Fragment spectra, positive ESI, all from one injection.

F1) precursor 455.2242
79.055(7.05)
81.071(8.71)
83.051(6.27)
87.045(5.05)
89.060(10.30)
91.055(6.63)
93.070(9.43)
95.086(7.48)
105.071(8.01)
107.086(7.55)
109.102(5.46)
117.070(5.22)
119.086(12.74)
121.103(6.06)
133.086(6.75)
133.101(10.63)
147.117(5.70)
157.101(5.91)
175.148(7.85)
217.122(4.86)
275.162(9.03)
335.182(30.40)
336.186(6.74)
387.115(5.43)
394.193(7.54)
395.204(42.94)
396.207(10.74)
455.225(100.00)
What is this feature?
Likely formula C21H36O9 ([M+Na]+, ion C21H36NaO9+). RT = 260 s.
Peak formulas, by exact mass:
  455.225: C21H36NaO9+ precursor
  395.204: C19H32NaO7+ (C2H4O2 lost)
  335.182: C17H28NaO5+
  275.162: C15H24NaO3+
  217.122: C14H17O2+
  175.148: C13H19+
  157.101: C12H13+
  147.117: C11H15+
  119.086: C9H11+
  117.070: C9H9+
  109.102: C8H13+
  107.086: C8H11+
  95.086: C7H11+
  93.070: C7H9+
  91.055: C7H7+
  89.060: C4H9O2+
  79.055: C6H7+

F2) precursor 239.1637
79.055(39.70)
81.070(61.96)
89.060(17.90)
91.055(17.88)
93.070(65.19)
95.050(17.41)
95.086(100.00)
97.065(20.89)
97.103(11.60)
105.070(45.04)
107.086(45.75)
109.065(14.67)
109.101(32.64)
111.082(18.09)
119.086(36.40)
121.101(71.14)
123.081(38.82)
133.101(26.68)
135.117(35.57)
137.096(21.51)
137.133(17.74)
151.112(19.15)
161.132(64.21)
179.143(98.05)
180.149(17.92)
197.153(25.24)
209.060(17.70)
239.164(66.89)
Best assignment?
Ion formula C14H23O3+; adduct and structure open. RT = 269 s.
Peak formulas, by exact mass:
  239.164: C14H23O3+ precursor
  197.153: C12H21O2+ (C2H2O lost)
  179.143: C12H19O+ (C2H4O2 lost)
  161.132: C12H17+ (C2H6O3 lost)
  151.112: C10H15O+ (C4H8O2 lost)
  137.133: C10H17+
  137.096: C9H13O+
  135.117: C10H15+
  123.081: C8H11O+
  121.101: C9H13+
  119.086: C9H11+
  109.101: C8H13+
  109.065: C7H9O+
  107.086: C8H11+
  105.070: C8H9+
  97.065: C6H9O+
  95.086: C7H11+
  95.050: C6H7O+
  93.070: C7H9+
  91.055: C7H7+
  81.070: C6H9+
  79.055: C6H7+

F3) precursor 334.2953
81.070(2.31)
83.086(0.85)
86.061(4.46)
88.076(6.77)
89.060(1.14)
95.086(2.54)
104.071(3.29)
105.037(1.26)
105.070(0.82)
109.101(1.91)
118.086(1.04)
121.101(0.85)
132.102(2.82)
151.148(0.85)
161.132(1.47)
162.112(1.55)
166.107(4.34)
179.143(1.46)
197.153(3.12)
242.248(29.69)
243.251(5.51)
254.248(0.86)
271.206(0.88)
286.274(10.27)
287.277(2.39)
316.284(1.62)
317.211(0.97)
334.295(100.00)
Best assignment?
Ion formula C18H40NO4+; adduct and structure open. RT = 270 s.
Peak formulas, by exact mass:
  334.295: C18H40NO4+ precursor
  316.284: C18H38NO3+ (H2O lost)
  286.274: C17H36NO2+ (CH4O2 lost)
  242.248: C15H32NO+ (C3H8O3 lost)
  179.143: C12H19O+
  166.107: C6H16NO4+
  162.112: C7H16NO3+
  161.132: C12H17+
  132.102: C6H14NO2+
  109.101: C8H13+
  104.071: C4H10NO2+
  95.086: C7H11+
  88.076: C4H10NO+
  86.061: C4H8NO+
  81.070: C6H9+

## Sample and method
Sample origin: Homo sapiens
Mass spectrometer: Q Exactive
Preparation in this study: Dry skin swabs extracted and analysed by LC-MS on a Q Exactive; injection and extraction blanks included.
Sample metadata: time: 2 days since placement; clinical group: pre rupture; material: skin swab, left hip (dry swab)
Dataset: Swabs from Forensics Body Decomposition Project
